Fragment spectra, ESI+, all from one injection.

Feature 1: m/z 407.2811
79.057|58
107.088|95 [C8H11+]
116.071|63
123.118|64 [C9H15+]
133.103|86 [C10H13+]
147.118|120 [C11H15+]
149.099|108 [C10H13O+]
157.104|118 [C12H13+]
159.118|79 [C12H15+]
161.099|89
163.114|68 [C11H15O+]
169.102|61 [C13H13+]
173.125|64
185.132|124 [C14H17+]
207.137|84 [C13H19O2+]
209.134|55 [C16H17+]
211.149|82 [C16H19+]
212.115|56
221.152|78
225.163|79
227.146|73
245.156|73 [C16H21O2+]
285.057|57
327.222|71 [C18H31O5+ (C6H8 lost)]
335.233|184
353.248|692 [C24H33O2+ (3 H2O lost)]
354.255|285
369.223|62
371.262|1000 [C24H35O3+ (2 H2O lost)]
372.257|148
388.253|71
389.169|87
389.272|708 [C24H37O4+ (H2O lost)]
390.272|194
405.268|77
407.286|120 [C24H39O5+ precursor]
Assignment: Composition C24H39O5+; not identified further. Retention time: 3.8 min.

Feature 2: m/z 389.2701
125.096|148 [C8H13O+]
131.090|131
135.079|128 [C9H11O+]
143.084|172
145.103|134 [C11H13+]
146.118|116
157.102|203 [C12H13+]
159.082|131 [C11H11O+]
173.125|128
175.116|128
177.093|198 [C11H13O2+]
183.066|174 [C9H11O4+]
185.130|195
187.145|134
195.135|122
197.133|209 [C15H17+]
211.151|241 [C16H19+]
213.173|119
225.153|230
233.163|116
235.189|122
243.140|125 [C16H19O2+]
253.196|174 [C19H25+]
289.185|128 [C18H25O3+]
307.188|203
309.210|131 [C18H29O4+ (C6H8 lost)]
335.244|169
339.174|119
353.252|1000 [C24H33O2+ (2 H2O lost)]
370.260|128
371.134|116
371.260|823 [C24H35O3+ (H2O lost)]
372.273|241
383.855|116
387.236|186
389.271|957 [C24H37O4+ precursor]
Assignment: Composition C24H37O4+; not identified further. Likely class: Steroids and steroid derivatives. Retention time: 3.8 min.
Structure candidates for C24H36O4 [M+H]+, most likely first: 3,12-Diketocholanic acid, CC(CCC(=O)O)C1CCC2C3CCC4CC(=O)CCC4(C)C3CC(=O)C12C (0.25); other (0.75)

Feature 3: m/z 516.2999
126.023|248 [C2H8NO3S+]
159.117|44
161.132|49
337.254|141
338.257|63
355.267|66
462.268|439 [C26H40NO4S+ (3 H2O lost)]
463.271|90
464.271|47
480.278|1000 [C26H42NO5S+ (2 H2O lost)]
481.282|249
482.284|51
498.288|223 [C26H44NO6S+ (H2O lost)]
499.295|42
Assignment: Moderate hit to taurohyocholic acid, CC(CCC(=O)NCCS(=O)(=O)O)C1CCC2C3C(O)C(O)C4CC(O)CCC4(C)C3CCC12C; C26H45NO7S as [M+H]+. The formula is firmer than the structure. Class: Lipids and lipid-like molecules > Steroids and steroid derivatives. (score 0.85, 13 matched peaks). Retention time: 3.9 min.

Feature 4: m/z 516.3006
126.023|230 [C2H8NO3S+]
173.135|44
213.124|60
319.241|61 [C24H31+]
337.254|172
338.259|42
462.269|406 [C26H40NO4S+ (3 H2O lost)]
463.271|82
480.278|1000 [C26H42NO5S+ (2 H2O lost)]
481.283|183
482.283|75
498.290|145 [C26H44NO6S+ (H2O lost)]
Assignment: Tentative: taurohyocholic acid (C26H45NO7S, [M+H]+), CC(CCC(=O)NCCS(=O)(=O)O)C1CCC2C3C(O)C(O)C4CC(O)CCC4(C)C3CCC12C, or a close isomer. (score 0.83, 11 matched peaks). Retention time: 3.9 min.

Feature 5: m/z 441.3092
86.096|71 [C5H12N+]
116.072|73 [C5H10NO2+]
155.085|44 [C12H11+]
169.135|44 [C9H17N2O+]
183.151|51 [C10H19N2O+]
199.183|69 [C11H23N2O+]
211.145|51 [C11H19N2O2+]
215.142|1000
216.146|135
259.105|41 [C9H15N4O5+]
271.210|41 [C19H27O+]
291.093|44
324.231|44 [C17H30N3O3+]
369.244|44
387.253|54
421.268|51
439.179|113
439.304|58
441.308|333 [C22H41N4O5+ precursor]
Assignment: C22H41N4O5+; most likely C22H40N4O5 as [M+H]+. No structure assigned. Likely class: Polypeptides. Retention time: 4.0 min.
Structure candidates for C22H40N4O5 [M+H]+, most likely first: CC(C)CC(N)C(=O)NC(CC(C)C)C(=O)N1CCCC1C(=O)NC(C(=O)O)C(C)C (in silico) (0.05); CCC(C)C(NC(=O)C(N)CC(C)C)C(=O)N1CCCC1C(=O)NC(C(=O)O)C(C)C (in silico) (0.03); CCC(C)C(N)C(=O)NC(CC(C)C)C(=O)N1CCCC1C(=O)NC(C(=O)O)C(C)C (in silico) (0.03); other (0.89)

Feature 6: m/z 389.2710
145.103|89 [C11H13+]
157.103|87 [C12H13+]
159.120|42
225.167|46 [C17H21+]
252.185|43
335.238|141 [C24H31O+ (3 H2O lost)]
343.266|44 [C23H35O2+ (CH2O2 lost)]
353.249|688 [C24H33O2+ (2 H2O lost)]
354.252|192
369.240|51
371.261|1000 [C24H35O3+ (H2O lost)]
372.263|126
373.270|53
389.270|416 [C24H37O4+ precursor]
Assignment: Composition C24H37O4+; not identified further. Likely class: Steroids and steroid derivatives. Retention time: 4.2 min.

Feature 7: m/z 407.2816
121.102|69 [C9H13+]
133.102|67 [C10H13+]
145.103|114 [C11H13+]
147.117|131 [C11H15+]
157.105|64
159.121|79
161.139|55
163.115|59 [C11H15O+]
168.141|193
173.134|107 [C13H17+]
175.111|57 [C12H15O+]
196.136|298
197.136|67 [C15H17+]
199.146|77
211.153|81
213.162|62
225.170|56
229.163|70 [C16H21O+]
245.155|79 [C16H21O2+]
277.217|59 [C18H29O2+]
293.214|116 [C18H29O3+]
295.204|266 [C21H27O+]
311.200|113 [C21H27O2+ (C3H12O3 lost)]
335.238|213 [C24H31O+ (H8O4 lost)]
343.266|93 [C23H35O2+ (CH2O2 + H2O lost)]
353.251|592 [C24H33O2+ (3 H2O lost)]
354.252|112
355.265|69
369.247|118
371.259|1000 [C24H35O3+ (2 H2O lost)]
372.265|274
387.255|76
388.256|86
389.271|361 [C24H37O4+ (H2O lost)]
390.278|160
405.265|140
Assignment: Composition C24H39O5+; not identified further. Likely class: Steroids and steroid derivatives. Retention time: 4.3 min.

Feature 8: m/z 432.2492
138.062|25
147.089|28 [C7H12N2Na+]
161.136|57
177.128|41
187.085|37 [C9H12N2NaO+]
200.159|28
203.142|39
207.141|40 [C13H19O2+]
228.107|66
236.134|38
241.095|31 [C12H14N2NaO2+]
277.218|30
289.196|27
293.118|28
293.212|30
307.168|29
315.151|39
315.196|30
319.240|38
333.226|25
335.197|138
335.226|55 [C20H31O4+ (CH4N3NaO lost)]
336.206|26
338.145|29
349.196|28 [C18H30NaO5+ (C3H5N3 lost)]
351.219|57
386.279|31
404.252|26 [C20H35N3NaO4+ (CO lost)]
412.193|28
415.225|35 [C21H32N2NaO5+ (NH3 lost)]
430.172|35
430.213|53
430.242|45
430.286|54
430.323|48
432.248|1000 [C21H35N3NaO5+ precursor]
Assignment: C21H35N3NaO5+; most likely C21H35N3O5 as [M+Na]+. No structure assigned. Likely class: Carboxylic acids and derivatives. Another ion of the same compound would help confirm this. Retention time: 4.3 min.

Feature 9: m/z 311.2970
79.055|47 [C6H7+]
81.070|68 [C6H9+]
83.049|47 [C5H7O+]
83.086|104 [C6H11+]
84.089|49
95.088|70 [C7H11+]
97.064|46 [C6H9O+]
97.100|253 [C7H13+]
107.085|69 [C8H11+]
109.100|88 [C8H13+]
111.084|68
111.118|104 [C8H15+]
121.101|131 [C9H13+]
125.097|88 [C8H13O+]
125.137|78
135.118|160 [C10H15+]
137.134|88 [C10H17+]
139.112|53 [C9H15O+]
149.133|72 [C11H17+]
151.150|46 [C11H19+]
155.148|43
163.150|57 [C12H19+]
164.156|41
165.167|126
167.146|43
241.215|42 [C15H29O2+ (C5H10 lost)]
245.228|159 [C18H29+ (C2H10O2 lost)]
247.245|424 [C18H31+ (C2H8O2 lost)]
248.248|52
263.235|187
264.239|91
265.256|491 [C18H33O+ (C2H6O lost)]
266.261|82
293.210|65
309.273|73
311.297|1000 [C20H39O2+ precursor]
Assignment: C20H39O2+; most likely C20H38O2 as [M+H]+. No structure assigned. Likely class: Fatty Acyls. Retention time: 4.3 min.

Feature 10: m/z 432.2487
86.025|18 [C3H4NO2+]
116.072|27 [C5H10NO2+]
131.091|19
135.081|22 [C9H11O+]
138.054|23
146.027|26
216.121|19 [C8H19NNaO4+]
219.123|23 [C10H19O5+]
228.110|22
235.149|24
236.131|35 [C13H18NO3+]
243.127|23 [C12H19O5+]
257.122|16
277.217|28
287.204|18 [C19H27O2+]
289.190|76
290.187|25
297.257|21
310.250|20
317.183|20 [C16H26N2NaO3+]
317.216|17 [C20H29O3+]
325.182|17 [C19H26NaO3+]
333.209|28
335.197|107
336.198|40
353.241|25
356.219|17
371.275|20
376.175|20
389.276|25
398.237|18
414.229|47
416.218|19 [C20H31N3NaO5+ (CH4 lost)]
430.227|21
430.293|20
432.249|1000 [C21H35N3NaO5+ precursor]
Assignment: C21H35N3NaO5+; most likely C21H35N3O5 as [M+Na]+. No structure assigned. Likely class: Carboxylic acids and derivatives. Another ion of the same compound would help confirm this. Retention time: 4.3 min.

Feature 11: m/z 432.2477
83.055|20
116.074|26
133.068|21
133.103|25 [C10H13+]
165.128|22 [C11H17O+]
168.139|50 [C10H18NO+]
193.137|20
207.097|21 [C7H15N2O5+]
218.156|26 [C14H20NO+]
235.130|36
236.129|76
280.088|20
286.116|23 [C13H17N3NaO3+]
286.198|23 [C13H29NNaO4+]
289.193|72
290.193|23
309.215|25 [C15H30N2NaO3+]
315.142|23
317.208|21
317.229|30
325.261|33 [C20H34N2Na+]
333.208|55
335.194|112 [C16H28N2NaO4+ (C5H7NO lost)]
336.185|22 [C18H26NO5+ (C3H9N2Na lost)]
337.240|45
351.220|29
353.232|23
371.252|35
398.239|23
413.212|28
413.309|24
414.212|53
417.333|24
430.227|29
430.294|46
432.248|1000 [C21H35N3NaO5+ precursor]
Assignment: C21H35N3NaO5+; most likely C21H35N3O5 as [M+Na]+. No structure assigned. Another ion of the same compound would help confirm this. Retention time: 4.4 min.

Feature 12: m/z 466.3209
131.087|199 [C10H11+]
139.055|130 [C11H7+]
145.105|165
147.117|135 [C11H15+]
161.136|126
181.174|160
209.170|352
213.168|149
215.139|153
237.166|144 [C18H21+]
250.140|114
251.172|144
253.142|121 [C14H21O4+]
272.168|197
275.208|117
304.204|162
319.244|126 [C24H31+]
337.254|709 [C24H33O+]
338.257|320
345.141|249
355.272|174
356.279|137 [C20H38NO4+]
386.269|119 [C24H36NO3+ (C2H8O3 lost)]
407.250|124 [C23H35O6+ (C3H9N lost)]
412.284|826
413.289|156
419.144|137
429.260|121
430.299|1000 [C26H40NO4+ (2 H2O lost)]
431.308|320
446.297|137
448.307|208 [C26H42NO5+ (H2O lost)]
463.271|194
463.310|126
464.231|121
464.307|311
Assignment: Composition C26H44NO6+; not identified further. Likely class: Steroids and steroid derivatives. Retention time: 4.4 min.

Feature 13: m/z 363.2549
109.101|110 [C8H13+]
125.100|120
126.095|107
131.051|117 [C9H7O+]
131.086|181 [C10H11+]
147.122|104
159.118|124 [C12H15+]
161.135|358 [C12H17+]
173.084|110 [C8H13O4+]
175.152|141
191.145|157 [C13H19O+]
199.147|147 [C15H19+]
205.125|104 [C13H17O2+]
207.121|107
225.160|174
233.070|144
239.182|117
249.172|130
250.093|114
253.197|304 [C19H25+]
254.200|110
270.113|151
270.180|201
271.192|117 [C15H27O4+ (C7H8 lost)]
271.205|151 [C19H27O+ (C3H8O3 lost)]
299.244|174
307.201|137
309.218|318
327.232|1000 [C22H31O2+ (2 H2O lost)]
328.235|134
343.178|107
345.205|134
345.242|632 [C22H33O3+ (H2O lost)]
346.247|234
357.261|124
363.252|535 [C22H35O4+ precursor]
Assignment: Composition C22H35O4+; not identified further. Retention time: 4.4 min.

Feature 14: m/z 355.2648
131.085|31 [C10H11+]
133.100|26
135.118|24 [C10H15+]
141.092|19 [C8H13O2+]
143.091|21
145.103|46 [C11H13+]
147.117|37 [C11H15+]
157.102|31 [C12H13+]
159.117|63 [C12H15+]
161.134|43 [C12H17+]
171.117|50 [C13H15+]
173.134|31 [C13H17+]
185.129|25
187.149|24 [C14H19+]
188.157|20
195.138|19 [C12H19O2+]
199.152|23
211.148|35 [C16H19+]
213.166|109 [C16H21+]
215.177|28
225.164|36 [C17H21+]
227.182|50 [C17H23+]
229.160|20 [C16H21O+]
229.196|24 [C17H25+]
241.199|38 [C18H25+]
245.158|44 [C16H21O2+]
247.170|35 [C16H23O2+]
255.219|25
261.188|63 [C17H25O2+ (C7H10 lost)]
273.187|20 [C18H25O2+ (C6H10 lost)]
285.190|27
301.218|34 [C20H29O2+ (C4H6 lost)]
313.216|40 [C21H29O2+ (C3H6 lost)]
337.258|26 [C24H33O+ (H2O lost)]
353.247|62
355.265|1000 [C24H35O2+ precursor]
Assignment: Composition C24H35O2+; not identified further. Likely class: Steroids and steroid derivatives. Possibly formed in the source. Retention time: 4.7 min.

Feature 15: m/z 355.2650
81.071|29 [C6H9+]
107.086|21 [C8H11+]
119.087|31 [C9H11+]
121.103|35 [C9H13+]
123.118|17 [C9H15+]
133.102|62 [C10H13+]
143.087|21 [C11H11+]
145.104|26
147.118|29 [C11H15+]
157.101|21 [C12H13+]
159.118|27 [C12H15+]
161.136|26
171.119|31 [C13H15+]
173.131|20
183.121|18
185.133|33 [C14H17+]
187.155|21
195.142|36
196.122|18
213.165|105 [C16H21+]
214.169|28
225.167|26 [C17H21+]
227.180|39 [C17H23+]
239.181|27 [C18H23+]
241.194|26 [C18H25+]
245.156|23 [C16H21O2+]
247.171|33 [C16H23O2+]
254.207|22
255.213|18 [C19H27+]
261.187|25 [C17H25O2+ (C7H10 lost)]
273.185|26 [C18H25O2+ (C6H10 lost)]
275.207|22
295.244|19 [C22H31+ (C2H4O2 lost)]
299.200|18 [C20H27O2+ (C4H8 lost)]
337.255|30 [C24H33O+ (H2O lost)]
355.265|1000 [C24H35O2+ precursor]
Assignment: Best ion formula, uncertain: C24H35O2+. Possibly formed in the source. Retention time: 4.7 min.

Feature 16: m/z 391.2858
107.088|42 [C8H11+]
109.101|42 [C8H13+]
121.101|65 [C9H13+]
133.102|70 [C10H13+]
147.118|68 [C11H15+]
159.118|93 [C12H15+]
161.134|57 [C12H17+]
173.132|42 [C13H17+]
183.117|41 [C14H15+]
185.135|65 [C14H17+]
213.167|48 [C16H21+]
214.173|46
245.155|46 [C16H21O2+]
255.176|45
295.236|46
337.253|160 [C24H33O+ (3 H2O lost)]
353.253|96
355.265|1000 [C24H35O2+ (2 H2O lost)]
356.272|168
357.271|43
371.260|103
372.270|54
373.276|455 [C24H37O3+ (H2O lost)]
374.281|124
389.274|82
391.285|316 [C24H39O4+ precursor]
Assignment: Composition C24H39O4+; not identified further. Retention time: 4.7 min.

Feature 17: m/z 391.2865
95.087|53 [C7H11+]
107.086|55 [C8H11+]
119.088|66 [C9H11+]
133.101|48 [C10H13+]
135.120|66
143.083|47
145.103|86 [C11H13+]
147.120|158
149.136|49
159.118|108 [C12H15+]
161.135|57 [C12H17+]
163.149|40 [C12H19+]
187.149|84 [C14H19+]
193.125|98 [C12H17O2+]
199.152|81
201.164|61 [C15H21+]
213.165|83 [C16H21+]
227.149|66
245.157|79 [C16H21O2+]
309.257|46 [C23H33+ (CH6O4 lost)]
337.256|97 [C24H33O+ (3 H2O lost)]
353.251|84
355.265|1000 [C24H35O2+ (2 H2O lost)]
356.271|207
371.259|216
372.261|87
373.276|518 [C24H37O3+ (H2O lost)]
374.279|132
389.270|148
391.289|276 [C24H39O4+ precursor]
Assignment: Composition C24H39O4+; not identified further. Likely class: Steroids and steroid derivatives. Retention time: 4.7 min.

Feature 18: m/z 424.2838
116.070|57 [C5H10NO2+]
147.118|51 [C11H15+]
153.137|74
157.106|105
159.117|59 [C12H15+]
168.141|473 [C10H18NO+]
169.146|88
196.134|1000 [C11H18NO2+]
197.139|176
231.173|53 [C11H23N2O3+]
277.223|114
281.223|110 [C16H29N2O2+]
295.227|155
299.206|62 [C20H27O2+]
301.226|51
309.220|835 [C17H29N2O3+]
310.220|69 [C21H28NO+]
317.219|61
341.247|87 [C18H33N2O4+ (C4H5NO lost)]
353.247|196 [C19H33N2O4+ (C3H5NO lost)]
354.252|54
355.268|183
369.242|116 [C19H33N2O5+ (C3H5N lost)]
370.247|69
371.257|145 [C19H35N2O5+ (C3H3N lost)]
372.266|70
373.277|57
387.257|80
388.262|67 [C22H34N3O3+ (2 H2O lost)]
389.270|190
405.262|198
406.274|82 [C22H36N3O4+ (H2O lost)]
407.282|76
422.252|63
422.278|57
424.282|220
Assignment: C22H38N3O5+; most likely C22H37N3O5 as [M+H]+. No structure assigned. Retention time: 4.8 min.

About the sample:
Organism or sample type: Mus musculus
Acquired on: maXis
Preparation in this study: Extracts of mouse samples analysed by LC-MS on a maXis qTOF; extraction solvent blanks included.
Sample metadata: model: MUP-uPA; genotype: Cd8a knockout
Data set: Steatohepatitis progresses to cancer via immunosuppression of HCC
